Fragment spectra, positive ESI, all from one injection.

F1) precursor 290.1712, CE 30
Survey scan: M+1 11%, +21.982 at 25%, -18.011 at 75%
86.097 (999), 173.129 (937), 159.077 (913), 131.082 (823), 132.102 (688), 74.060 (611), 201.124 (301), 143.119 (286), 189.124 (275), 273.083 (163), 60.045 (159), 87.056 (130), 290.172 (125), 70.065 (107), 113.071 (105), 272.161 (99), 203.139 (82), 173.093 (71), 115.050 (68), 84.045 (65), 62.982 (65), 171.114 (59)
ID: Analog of Ser-Ile (CCC(C)C(NC(=O)C(N)CO)C(=O)O); mass difference +71.0371, +C3H5NO. Ion C12H24N3O5+, neutral C12H23N3O5. Probably an alanine-size residue added; the site is not known. The link is tentative. Eluted at 6.3 min.
Peak assignments: 60.045 = C2H6NO+ | 70.065 = C4H8N+ | 74.060 = C3H8NO+ | 84.045 = C4H6NO+ | 86.097 = C5H12N+ | 87.056 = C3H7N2O+ | 131.082 = C5H11N2O2+ | 132.102 = C6H14NO2+ | 143.119 = C7H15N2O+ | 159.077 = C6H11N2O3+ | 171.114 = C8H15N2O2+ | 173.093 = C7H13N2O3+ | 173.129 = C8H17N2O2+ | 189.124 = C8H17N2O3+ | 201.124 = C9H17N2O3+ loss of C3H7NO2 | 203.139 = C9H19N2O3+ loss of C3H5NO2 | 272.161 = C12H22N3O4+ loss of H2O | 290.172 = C12H24N3O5+ (precursor)

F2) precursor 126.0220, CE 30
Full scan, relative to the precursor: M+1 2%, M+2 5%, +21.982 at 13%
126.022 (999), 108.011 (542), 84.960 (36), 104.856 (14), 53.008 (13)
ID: Ion formula C2H8NO3S+; adduct and structure open. Class: Organic sulfonic acids and derivatives. May be an in-source fragment. Estimated probability 1.00. Eluted at 6.4 min.
Peak assignments: 108.011 = C2H6NO2S+ loss of H2O | 126.022 = C2H8NO3S+ (precursor)

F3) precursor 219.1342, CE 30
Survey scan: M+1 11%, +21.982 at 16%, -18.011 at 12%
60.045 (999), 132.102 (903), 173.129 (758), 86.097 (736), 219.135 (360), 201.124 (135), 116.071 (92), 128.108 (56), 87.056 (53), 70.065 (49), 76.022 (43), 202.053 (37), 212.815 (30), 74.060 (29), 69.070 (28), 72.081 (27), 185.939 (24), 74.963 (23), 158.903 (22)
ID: Neutral formula C9H18N2O4 ([M+H]+); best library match Serylleucine, SMILES CC(C)CC(NC(=O)C(N)CO)C(=O)O. Regioisomers cannot be ruled out by MS2. Class: Carboxylic acids and derivatives. Eluted at 6.4 min.
Peak assignments: 60.045 = C2H6NO+ | 69.070 = C5H9+ | 70.065 = C4H8N+ | 72.081 = C4H10N+ | 74.060 = C3H8NO+ | 86.097 = C5H12N+ | 87.056 = C3H7N2O+ | 128.108 = C7H14NO+ loss of C2H5NO3 | 132.102 = C6H14NO2+ loss of C3H5NO2 | 173.129 = C8H17N2O2+ loss of CH2O2 | 201.124 = C9H17N2O3+ loss of H2O | 219.135 = C9H19N2O4+ (precursor)

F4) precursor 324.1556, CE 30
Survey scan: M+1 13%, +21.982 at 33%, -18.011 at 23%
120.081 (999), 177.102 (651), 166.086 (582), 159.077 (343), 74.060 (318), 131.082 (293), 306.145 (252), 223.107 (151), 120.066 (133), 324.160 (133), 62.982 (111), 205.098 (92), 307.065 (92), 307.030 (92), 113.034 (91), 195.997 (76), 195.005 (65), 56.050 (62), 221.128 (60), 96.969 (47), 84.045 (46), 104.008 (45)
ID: C15H22N3O5+; most likely C15H21N3O5 as [M+H]+. No structure assigned. Estimated probability 0.75. Eluted at 6.4 min.
Peak assignments: 56.050 = C3H6N+ | 74.060 = C3H8NO+ | 84.045 = C4H6NO+ | 113.034 = C4H5N2O2+ | 120.066 = C4H10NO3+ | 120.081 = C8H10N+ | 131.082 = C5H11N2O2+ | 159.077 = C6H11N2O3+ | 166.086 = C9H12NO2+ | 177.102 = C10H13N2O+ | 205.098 = C11H13N2O2+ | 221.128 = C12H17N2O2+ | 223.107 = C11H15N2O3+ | 306.145 = C15H20N3O4+ loss of H2O
Structure candidates for C15H21N3O5 [M+H]+, most likely first: Thr-Gly-Phe, CC(O)C(N)C(=O)NCC(=O)NC(Cc1ccccc1)C(=O)O 0.29 | Gly-Thr-Phe, CC(O)C(NC(=O)CN)C(=O)NC(Cc1ccccc1)C(=O)O 0.05 | Gly-Phe-Thr, CC(O)C(NC(=O)C(Cc1ccccc1)NC(=O)CN)C(=O)O 0.04 | something else 0.62

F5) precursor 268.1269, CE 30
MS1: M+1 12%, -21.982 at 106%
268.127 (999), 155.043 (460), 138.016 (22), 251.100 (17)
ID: C10H19N3NaO4+; most likely C10H19N3O4 as [M+Na]+. No structure assigned. Class: Carboxylic acids and derivatives. Estimated probability 0.98. Eluted at 6.4 min.
Peak assignments: 138.016 = C4H5NNaO3+ | 155.043 = C4H8N2NaO3+ | 268.127 = C10H19N3NaO4+ (precursor)

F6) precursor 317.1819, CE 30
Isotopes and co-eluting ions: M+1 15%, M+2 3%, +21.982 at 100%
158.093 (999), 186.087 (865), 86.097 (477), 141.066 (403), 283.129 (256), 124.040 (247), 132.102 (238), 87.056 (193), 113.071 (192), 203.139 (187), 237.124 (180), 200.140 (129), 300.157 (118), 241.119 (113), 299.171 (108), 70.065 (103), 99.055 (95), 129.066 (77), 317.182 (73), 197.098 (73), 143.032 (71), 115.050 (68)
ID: C13H25N4O5+; most likely C13H24N4O5 as [M+H]+. No structure assigned. Class: Polypeptides. Estimated probability 0.98. Eluted at 6.4 min.
Peak assignments: 70.065 = C4H8N+ | 86.097 = C5H12N+ | 87.056 = C3H7N2O+ | 99.055 = C4H7N2O+ | 113.071 = C5H9N2O+ | 115.050 = C4H7N2O2+ | 124.040 = C6H6NO2+ | 129.066 = C5H9N2O2+ | 132.102 = C6H14NO2+ | 141.066 = C6H9N2O2+ | 158.093 = C6H12N3O2+ | 186.087 = C7H12N3O3+ | 200.140 = C9H18N3O2+ | 203.139 = C9H19N2O3+ | 237.124 = C12H17N2O3+ loss of CH8N2O2 | 241.119 = C11H17N2O4+ loss of C2H8N2O | 299.171 = C13H23N4O4+ loss of H2O | 317.182 = C13H25N4O5+ (precursor)
Structure candidates for C13H24N4O5 [M+H]+, most likely first: Asn-Ala-Leu, CC(C)CC(NC(=O)C(C)NC(=O)C(N)CC(N)=O)C(=O)O 0.19 | Asn-Ala-Ile, CCC(C)C(NC(=O)C(C)NC(=O)C(N)CC(N)=O)C(=O)O 0.11 | something else 0.70

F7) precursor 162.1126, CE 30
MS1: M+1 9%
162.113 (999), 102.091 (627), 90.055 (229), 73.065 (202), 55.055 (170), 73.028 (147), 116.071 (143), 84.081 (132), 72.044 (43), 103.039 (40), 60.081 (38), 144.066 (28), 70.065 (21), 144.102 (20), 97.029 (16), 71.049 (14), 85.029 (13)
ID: Ion formula C7H16NO3+; adduct and structure open. Class: Carboxylic acids and derivatives. Estimated probability 1.00. Eluted at 6.4 min.
Peak assignments: 55.055 = C4H7+ | 60.081 = C3H10N+ | 72.044 = C3H6NO+ loss of C4H10O2 | 73.028 = C3H5O2+ loss of C4H11NO | 73.065 = C4H9O+ loss of C3H7NO2 | 84.081 = C5H10N+ loss of C2H6O3 | 90.055 = C3H8NO2+ loss of C4H8O | 102.091 = C5H12NO+ loss of C2H4O2 | 103.039 = C4H7O3+ loss of C3H9N | 116.071 = C5H10NO2+ loss of C2H6O | 162.113 = C7H16NO3+ (precursor)

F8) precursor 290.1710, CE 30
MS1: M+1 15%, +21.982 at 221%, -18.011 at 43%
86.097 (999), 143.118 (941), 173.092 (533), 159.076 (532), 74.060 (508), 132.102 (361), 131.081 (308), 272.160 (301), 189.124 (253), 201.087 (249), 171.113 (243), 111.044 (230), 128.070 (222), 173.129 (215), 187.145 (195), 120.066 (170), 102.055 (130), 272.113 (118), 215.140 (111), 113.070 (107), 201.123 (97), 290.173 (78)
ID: C12H24N3O5+; most likely C12H23N3O5 as [M+H]+. No structure assigned. Estimated probability 0.94. Eluted at 6.5 min.
Peak assignments: 74.060 = C3H8NO+ | 86.097 = C5H12N+ | 102.055 = C4H8NO2+ | 111.044 = C6H7O2+ | 113.070 = C5H9N2O+ | 120.066 = C4H10NO3+ | 128.070 = C6H10NO2+ | 131.081 = C5H11N2O2+ | 132.102 = C6H14NO2+ | 143.118 = C7H15N2O+ | 159.076 = C6H11N2O3+ | 171.113 = C8H15N2O2+ | 173.092 = C7H13N2O3+ | 173.129 = C8H17N2O2+ | 187.145 = C9H19N2O2+ | 189.124 = C8H17N2O3+ | 201.087 = C8H13N2O4+ loss of C4H11NO | 201.123 = C9H17N2O3+ loss of C3H7NO2 | 215.140 = C10H19N2O3+ loss of C2H5NO2 | 272.160 = C12H22N3O4+ loss of H2O | 290.173 = C12H24N3O5+ (precursor)

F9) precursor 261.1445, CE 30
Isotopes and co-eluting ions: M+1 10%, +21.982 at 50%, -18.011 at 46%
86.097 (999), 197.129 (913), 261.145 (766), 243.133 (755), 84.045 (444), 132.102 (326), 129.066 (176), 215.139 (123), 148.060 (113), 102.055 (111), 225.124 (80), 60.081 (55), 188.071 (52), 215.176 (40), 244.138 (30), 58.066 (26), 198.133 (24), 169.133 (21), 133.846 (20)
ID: C11H21N2O5+; most likely C11H20N2O5 as [M+H]+. No structure assigned. Class: Carboxylic acids and derivatives. Estimated probability 0.97. Eluted at 6.5 min.
Peak assignments: 60.081 = C3H10N+ | 84.045 = C4H6NO+ | 86.097 = C5H12N+ | 102.055 = C4H8NO2+ | 129.066 = C5H9N2O2+ | 132.102 = C6H14NO2+ | 148.060 = C5H10NO4+ | 197.129 = C10H17N2O2+ loss of CH2O2 + H2O | 215.139 = C10H19N2O3+ loss of CH2O2 | 225.124 = C11H17N2O3+ loss of 2 H2O | 243.133 = C11H19N2O4+ loss of H2O | 261.145 = C11H21N2O5+ (precursor)
Structure candidates for C11H20N2O5 [M+H]+, most likely first: glutamylisoleucine, CCC(C)C(NC(=O)C(N)CCC(=O)O)C(=O)O 0.25 | Glu-Leu, CC(C)CC(NC(=O)C(N)CCC(=O)O)C(=O)O 0.03 | gamma-Glu-Ile, CCC(C)C(NC(=O)CCC(N)C(=O)O)C(=O)O 0.03 | something else 0.69

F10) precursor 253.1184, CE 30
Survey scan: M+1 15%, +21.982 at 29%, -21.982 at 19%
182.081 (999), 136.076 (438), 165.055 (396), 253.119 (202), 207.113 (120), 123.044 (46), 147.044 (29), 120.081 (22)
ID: C12H17N2O4+; most likely C12H16N2O4 as [M+H]+. No structure assigned. Class: Carboxylic acids and derivatives. Estimated probability 0.99. Eluted at 6.5 min.
Peak assignments: 123.044 = C7H7O2+ | 136.076 = C8H10NO+ | 165.055 = C9H9O3+ loss of C3H8N2O | 182.081 = C9H12NO3+ loss of C3H5NO | 207.113 = C11H15N2O2+ loss of CH2O2 | 253.119 = C12H17N2O4+ (precursor)
Structure candidates for C12H16N2O4 [M+H]+, most likely first: CC(N)C(=O)NC(Cc1ccc(O)cc1)C(=O)O 0.50 | CNCC(=O)NC(Cc1ccc(O)cc1)C(=O)O 0.03 | something else 0.47

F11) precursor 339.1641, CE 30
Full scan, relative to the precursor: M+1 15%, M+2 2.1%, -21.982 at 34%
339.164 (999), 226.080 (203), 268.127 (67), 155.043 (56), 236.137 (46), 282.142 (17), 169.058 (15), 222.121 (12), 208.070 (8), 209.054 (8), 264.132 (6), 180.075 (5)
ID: C13H24N4NaO5+; most likely C13H24N4O5 as [M+Na]+. No structure assigned. Class: Polypeptides. Estimated probability 0.99. Eluted at 6.5 min.
Peak assignments: 155.043 = C4H8N2NaO3+ | 169.058 = C5H10N2NaO3+ | 208.070 = C7H11N3NaO3+ | 222.121 = C9H17N3NaO2+ | 226.080 = C7H13N3NaO4+ | 236.137 = C10H19N3NaO2+ | 268.127 = C10H19N3NaO4+ loss of C3H5NO | 339.164 = C13H24N4NaO5+ (precursor)

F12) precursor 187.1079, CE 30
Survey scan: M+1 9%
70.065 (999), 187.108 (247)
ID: Ion formula C8H15N2O3+; adduct and structure open. Class: Carboxylic acids and derivatives. May be an in-source fragment. Estimated probability 1.00. Eluted at 6.5 min.
Peak assignments: 70.065 = C4H8N+ | 187.108 = C8H15N2O3+ (precursor)

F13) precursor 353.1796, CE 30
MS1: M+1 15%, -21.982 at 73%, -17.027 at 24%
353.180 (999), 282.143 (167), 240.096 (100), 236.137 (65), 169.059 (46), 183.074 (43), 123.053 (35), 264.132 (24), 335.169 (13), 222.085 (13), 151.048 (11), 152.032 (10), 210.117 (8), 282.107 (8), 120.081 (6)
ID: C14H26N4NaO5+; most likely C14H26N4O5 as [M+Na]+. No structure assigned. Estimated probability 0.99. Eluted at 6.5 min.
Peak assignments: 123.053 = C4H8N2NaO+ | 151.048 = C5H8N2NaO2+ | 152.032 = C5H7NNaO3+ | 169.059 = C5H10N2NaO3+ | 183.074 = C6H12N2NaO3+ | 222.085 = C8H13N3NaO3+ | 236.137 = C10H19N3NaO2+ | 240.096 = C8H15N3NaO4+ | 264.132 = C11H19N3NaO3+ loss of C3H7NO2 | 282.143 = C11H21N3NaO4+ loss of C3H5NO | 335.169 = C14H24N4NaO4+ loss of H2O | 353.180 = C14H26N4NaO5+ (precursor)

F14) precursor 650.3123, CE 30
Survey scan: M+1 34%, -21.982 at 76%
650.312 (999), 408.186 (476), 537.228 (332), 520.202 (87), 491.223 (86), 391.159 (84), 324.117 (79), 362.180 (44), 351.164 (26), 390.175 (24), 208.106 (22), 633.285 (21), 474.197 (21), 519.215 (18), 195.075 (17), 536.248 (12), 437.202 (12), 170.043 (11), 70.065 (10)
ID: C27H45N7NaO10+; most likely C27H45N7O10 as [M+Na]+. No structure assigned. Estimated probability 0.94. Eluted at 6.5 min.
Peak assignments: 208.106 = C8H15N3NaO2+ | 324.117 = C12H19N3NaO6+ | 351.164 = C14H24N4NaO5+ | 474.197 = C20H29N5NaO7+ | 491.223 = C20H32N6NaO7+ | 520.202 = C21H31N5NaO9+ | 537.228 = C21H34N6NaO9+ | 633.285 = C27H42N6NaO10+ loss of NH3 | 650.312 = C27H45N7NaO10+ (precursor)

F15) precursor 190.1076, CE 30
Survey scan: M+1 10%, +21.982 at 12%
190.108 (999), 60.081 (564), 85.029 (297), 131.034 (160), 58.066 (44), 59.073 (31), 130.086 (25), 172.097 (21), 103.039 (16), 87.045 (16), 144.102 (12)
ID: Ion formula C8H16NO4+; adduct and structure open. Estimated probability 1.00. Eluted at 6.5 min.
Peak assignments: 58.066 = C3H8N+ | 60.081 = C3H10N+ | 85.029 = C4H5O2+ | 130.086 = C6H12NO2+ loss of C2H4O2 | 131.034 = C5H7O4+ loss of C3H9N | 190.108 = C8H16NO4+ (precursor)

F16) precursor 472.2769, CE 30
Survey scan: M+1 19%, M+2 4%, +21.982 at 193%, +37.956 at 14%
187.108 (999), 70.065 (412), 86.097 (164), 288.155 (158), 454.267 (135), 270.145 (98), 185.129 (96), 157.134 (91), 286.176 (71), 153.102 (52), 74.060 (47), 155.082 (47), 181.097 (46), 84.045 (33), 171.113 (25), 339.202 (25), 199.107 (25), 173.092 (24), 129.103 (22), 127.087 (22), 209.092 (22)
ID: C21H38N5O7+; most likely C21H37N5O7 as [M+H]+. No structure assigned. Class: Polypeptides. Estimated probability 0.92. Eluted at 6.5 min.
Peak assignments: 70.065 = C4H8N+ | 74.060 = C3H8NO+ | 86.097 = C5H12N+ | 153.102 = C8H13N2O+ | 155.082 = C7H11N2O2+ | 157.134 = C8H17N2O+ | 181.097 = C9H13N2O2+ | 185.129 = C9H17N2O2+ | 187.108 = C8H15N2O3+ | 270.145 = C12H20N3O4+ | 286.176 = C13H24N3O4+ | 288.155 = C12H22N3O5+ | 454.267 = C21H36N5O6+ loss of H2O
Structure candidates for C21H37N5O7 [M+H]+, most likely first: CC(C)CC(N)C(=O)NC(C)C(=O)NC(C(=O)N1CCCC1C(=O)NC(C)C(=O)O)C(C)O (in silico) 0.08 | CCC(C)C(N)C(=O)NC(C)C(=O)NC(C(=O)N1CCCC1C(=O)NC(C)C(=O)O)C(C)O (in silico) 0.03 | something else 0.89

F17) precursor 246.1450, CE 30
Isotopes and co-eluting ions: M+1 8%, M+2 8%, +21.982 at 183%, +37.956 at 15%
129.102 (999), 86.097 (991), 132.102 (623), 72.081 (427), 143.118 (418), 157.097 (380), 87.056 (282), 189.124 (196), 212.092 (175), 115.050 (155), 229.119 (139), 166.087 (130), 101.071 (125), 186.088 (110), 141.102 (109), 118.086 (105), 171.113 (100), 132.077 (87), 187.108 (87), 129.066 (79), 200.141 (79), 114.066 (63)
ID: Ion formula C10H20N3O4+; adduct and structure open. Estimated probability 1.00. Eluted at 6.5 min.
Peak assignments: 72.081 = C4H10N+ | 86.097 = C5H12N+ | 87.056 = C3H7N2O+ | 101.071 = C4H9N2O+ | 114.066 = C4H8N3O+ | 115.050 = C4H7N2O2+ | 118.086 = C5H12NO2+ | 129.066 = C5H9N2O2+ | 129.102 = C6H13N2O+ | 132.077 = C4H10N3O2+ | 132.102 = C6H14NO2+ | 141.102 = C7H13N2O+ | 143.118 = C7H15N2O+ | 157.097 = C7H13N2O2+ loss of C3H7NO2 | 166.087 = C9H12NO2+ loss of CH8N2O2 | 171.113 = C8H15N2O2+ loss of C2H5NO2 | 186.088 = C7H12N3O3+ loss of C3H8O | 187.108 = C8H15N2O3+ loss of C2H5NO | 189.124 = C8H17N2O3+ loss of C2H3NO | 229.119 = C10H17N2O4+ loss of NH3

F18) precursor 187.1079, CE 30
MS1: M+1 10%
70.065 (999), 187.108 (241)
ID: Ion formula C8H15N2O3+; adduct and structure open. Class: Carboxylic acids and derivatives. May be an in-source fragment. Estimated probability 0.92. Eluted at 6.6 min.
Peak assignments: 70.065 = C4H8N+ | 187.108 = C8H15N2O3+ (precursor)

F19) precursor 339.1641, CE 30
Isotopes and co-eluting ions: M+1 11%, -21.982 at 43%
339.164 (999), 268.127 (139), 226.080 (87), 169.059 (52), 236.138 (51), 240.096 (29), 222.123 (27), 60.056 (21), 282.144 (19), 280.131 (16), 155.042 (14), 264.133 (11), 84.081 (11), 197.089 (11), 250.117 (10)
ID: C13H24N4NaO5+; most likely C13H24N4O5 as [M+Na]+. No structure assigned. Estimated probability 0.96. Eluted at 6.6 min.
Peak assignments: 84.081 = C5H10N+ | 155.042 = C4H8N2NaO3+ | 169.059 = C5H10N2NaO3+ | 197.089 = C7H14N2NaO3+ | 226.080 = C7H13N3NaO4+ | 236.138 = C10H19N3NaO2+ | 240.096 = C8H15N3NaO4+ loss of C5H9NO | 250.117 = C10H17N3NaO3+ loss of C3H7NO2 | 268.127 = C10H19N3NaO4+ loss of C3H5NO | 339.164 = C13H24N4NaO5+ (precursor)

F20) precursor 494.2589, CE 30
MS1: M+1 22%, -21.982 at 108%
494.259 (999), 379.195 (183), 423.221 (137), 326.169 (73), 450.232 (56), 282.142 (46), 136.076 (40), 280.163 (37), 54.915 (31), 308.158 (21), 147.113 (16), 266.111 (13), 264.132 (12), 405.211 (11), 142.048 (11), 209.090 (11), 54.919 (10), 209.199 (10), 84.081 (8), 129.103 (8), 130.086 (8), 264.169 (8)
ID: C21H37N5NaO7+; most likely C21H37N5O7 as [M+Na]+. No structure assigned. Class: Polypeptides. Estimated probability 0.99. Eluted at 6.6 min.
Peak assignments: 84.081 = C5H10N+ | 129.103 = C6H13N2O+ | 130.086 = C6H12NO2+ | 136.076 = C8H10NO+ | 142.048 = C4H9NNaO3+ | 147.113 = C6H15N2O2+ | 209.090 = C8H14N2NaO3+ | 209.199 = C11H26N2Na+ | 264.132 = C11H19N3NaO3+ | 264.169 = C12H23N3NaO2+ | 266.111 = C10H17N3NaO4+ | 280.163 = C12H23N3NaO3+ | 282.142 = C11H21N3NaO4+ | 326.169 = C13H25N3NaO5+ | 379.195 = C16H28N4NaO5+ | 405.211 = C18H30N4NaO5+ loss of C3H7NO2 | 423.221 = C18H32N4NaO6+ loss of C3H5NO | 450.232 = C19H33N5NaO6+ loss of C2H4O | 494.259 = C21H37N5NaO7+ (precursor)

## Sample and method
Instrument: Thermo Q Exactive HF hybrid Orbitrap
Run details: run type: pooled QC; chromatography: HILIC; XBridge BEH Amide (100 x 2.1mm,2.5um); material: Feces
Dataset: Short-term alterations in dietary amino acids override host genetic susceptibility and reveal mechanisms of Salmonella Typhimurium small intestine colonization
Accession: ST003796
